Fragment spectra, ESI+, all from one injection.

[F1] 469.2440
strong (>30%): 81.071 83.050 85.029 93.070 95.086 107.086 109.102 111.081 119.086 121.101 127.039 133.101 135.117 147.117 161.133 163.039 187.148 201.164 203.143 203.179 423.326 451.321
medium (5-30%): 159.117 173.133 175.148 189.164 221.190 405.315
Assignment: The ion is C24H37O9+. Elutes at 356 s.

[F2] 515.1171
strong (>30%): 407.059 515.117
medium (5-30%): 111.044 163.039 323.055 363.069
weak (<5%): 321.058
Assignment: C23H24NaO12+; most likely C23H24O12 as [M+Na]+. No structure assigned. Elutes at 376 s.

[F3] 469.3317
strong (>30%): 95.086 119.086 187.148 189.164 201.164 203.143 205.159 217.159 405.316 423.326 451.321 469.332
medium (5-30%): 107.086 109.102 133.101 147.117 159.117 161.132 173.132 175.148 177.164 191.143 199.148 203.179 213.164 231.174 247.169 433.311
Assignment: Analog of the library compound (C=C(C)C1CCC2(C(=O)O)CCC3(C)C(CCC4C5(C)CCC(=O)C(C)(C)C5C(O)CC43C)C12); mass difference -2.0157, -H2. So [M+H]+ of C30H44O4. The link is tentative. Elutes at 360 s.

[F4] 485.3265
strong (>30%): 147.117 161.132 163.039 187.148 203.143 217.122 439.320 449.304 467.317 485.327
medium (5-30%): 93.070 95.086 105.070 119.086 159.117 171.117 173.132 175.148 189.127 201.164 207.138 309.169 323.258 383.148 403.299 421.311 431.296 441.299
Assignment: The ion is C30H45O5+. Elutes at 336 s.

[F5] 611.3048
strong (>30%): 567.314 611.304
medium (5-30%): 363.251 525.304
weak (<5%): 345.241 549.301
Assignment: C29H48NaO12+; most likely C29H48O12 as [M+Na]+. No structure assigned. Elutes at 367 s.

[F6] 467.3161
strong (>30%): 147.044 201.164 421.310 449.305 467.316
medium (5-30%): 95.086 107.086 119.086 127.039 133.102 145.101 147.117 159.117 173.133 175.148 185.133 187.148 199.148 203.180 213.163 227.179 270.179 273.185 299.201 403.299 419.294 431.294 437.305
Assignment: The ion is C30H43O4+. Elutes at 335 s.

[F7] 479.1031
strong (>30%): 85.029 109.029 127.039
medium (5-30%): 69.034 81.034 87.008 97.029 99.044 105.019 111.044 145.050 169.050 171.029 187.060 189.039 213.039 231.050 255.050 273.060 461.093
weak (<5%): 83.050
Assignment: Tentative composition C18H23O15+. Elutes at 329 s.

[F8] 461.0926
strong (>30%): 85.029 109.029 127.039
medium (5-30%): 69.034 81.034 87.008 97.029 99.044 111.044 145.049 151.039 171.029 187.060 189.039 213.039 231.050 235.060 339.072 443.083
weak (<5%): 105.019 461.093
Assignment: Tentative composition C18H21O14+. Elutes at 330 s.

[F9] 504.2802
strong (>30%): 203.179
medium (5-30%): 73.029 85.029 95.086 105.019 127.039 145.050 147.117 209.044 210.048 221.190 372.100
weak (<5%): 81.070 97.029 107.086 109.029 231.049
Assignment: C24H42NO10+; most likely C24H38O10 as [M+NH4]+. No structure assigned. Elutes at 334 s.

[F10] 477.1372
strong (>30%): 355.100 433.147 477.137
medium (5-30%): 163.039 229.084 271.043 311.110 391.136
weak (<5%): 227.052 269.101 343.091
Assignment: C21H26NaO11+; most likely C21H26O11 as [M+Na]+. No structure assigned. Elutes at 342 s.
Structure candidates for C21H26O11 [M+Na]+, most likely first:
CC(=CCOC(=O)c1ccccc1)COC1OC(COC(=O)CC(=O)O)C(O)C(O)C1O (in silico): 0.15
other: 0.85

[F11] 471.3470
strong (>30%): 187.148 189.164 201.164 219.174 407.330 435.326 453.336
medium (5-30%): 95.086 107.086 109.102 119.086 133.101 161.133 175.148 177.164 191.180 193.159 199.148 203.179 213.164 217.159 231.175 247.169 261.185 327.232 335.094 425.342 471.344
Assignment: The ion is C30H47O4+. Likely class: Prenol lipids. Elutes at 327 s.

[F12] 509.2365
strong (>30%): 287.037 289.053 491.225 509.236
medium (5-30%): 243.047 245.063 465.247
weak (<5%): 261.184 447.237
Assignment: C24H38NaO10+; most likely C24H38O10 as [M+Na]+. No structure assigned. Elutes at 357 s.

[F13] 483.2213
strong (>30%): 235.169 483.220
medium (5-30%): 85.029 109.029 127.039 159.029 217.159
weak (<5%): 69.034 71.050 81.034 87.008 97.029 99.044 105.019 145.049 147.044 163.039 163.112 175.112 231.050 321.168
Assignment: C24H35O10+; most likely C24H34O10 as [M+H]+. No structure assigned. Likely class: Prenol lipids. Elutes at 338 s.

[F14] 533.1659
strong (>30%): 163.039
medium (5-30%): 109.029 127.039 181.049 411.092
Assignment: C26H29O12+; most likely C26H28O12 as [M+H]+. No structure assigned. Likely class: Cinnamic acids and derivatives. Elutes at 357 s.
Structure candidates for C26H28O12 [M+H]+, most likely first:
O=C(O)CC(=O)OCC1OC(OCCc2ccccc2)C(O)C(O)C1OC(=O)C=Cc1ccc(O)c(O)c1 (in silico): 0.11
other: 0.89

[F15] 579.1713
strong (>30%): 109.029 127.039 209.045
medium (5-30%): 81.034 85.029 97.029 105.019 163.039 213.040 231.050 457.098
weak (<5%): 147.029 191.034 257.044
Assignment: C27H31O14+; most likely C27H30O14 as [M+H]+. No structure assigned. Elutes at 342 s.

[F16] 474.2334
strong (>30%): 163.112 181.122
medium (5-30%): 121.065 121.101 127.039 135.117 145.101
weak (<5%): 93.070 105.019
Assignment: C22H36NO10+; most likely C22H32O10 as [M+NH4]+. No structure assigned. Elutes at 327 s.

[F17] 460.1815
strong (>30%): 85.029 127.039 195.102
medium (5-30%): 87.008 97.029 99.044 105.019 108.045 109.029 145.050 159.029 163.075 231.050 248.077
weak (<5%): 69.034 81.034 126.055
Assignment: C20H30NO11+; most likely C20H26O11 as [M+NH4]+. No structure assigned. Elutes at 324 s.
Structure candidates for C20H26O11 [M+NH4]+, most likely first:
C=CCc1cc(OC)c(OC2OC(COC(=O)CC(=O)O)C(O)C(O)C2O)c(OC)c1 (in silico): 0.11
other: 0.89

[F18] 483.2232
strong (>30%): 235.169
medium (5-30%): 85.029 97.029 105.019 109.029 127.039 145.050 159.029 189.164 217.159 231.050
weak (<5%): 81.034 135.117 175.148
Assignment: The ion is C24H35O10+. Likely class: Prenol lipids. Elutes at 367 s.

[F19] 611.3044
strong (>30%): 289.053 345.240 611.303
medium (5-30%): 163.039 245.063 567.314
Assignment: C29H48NaO12+; most likely C29H48O12 as [M+Na]+. No structure assigned. Likely class: Prenol lipids. Elutes at 344 s.

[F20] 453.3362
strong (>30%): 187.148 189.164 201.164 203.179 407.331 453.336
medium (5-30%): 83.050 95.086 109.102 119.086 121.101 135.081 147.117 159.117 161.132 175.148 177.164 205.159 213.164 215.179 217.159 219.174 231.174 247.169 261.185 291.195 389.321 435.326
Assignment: The ion is C30H45O3+. Likely class: Prenol lipids. Elutes at 327 s.

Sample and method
Source: Euthamia graminifolia
Mass spectrometer: Orbitrap Fusion
Study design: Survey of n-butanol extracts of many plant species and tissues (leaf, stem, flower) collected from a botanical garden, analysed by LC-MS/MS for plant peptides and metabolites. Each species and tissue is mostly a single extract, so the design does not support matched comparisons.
Material: leaf
Setting: botanical garden, adult live plants
Study: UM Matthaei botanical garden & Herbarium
Tags: Plant peptides
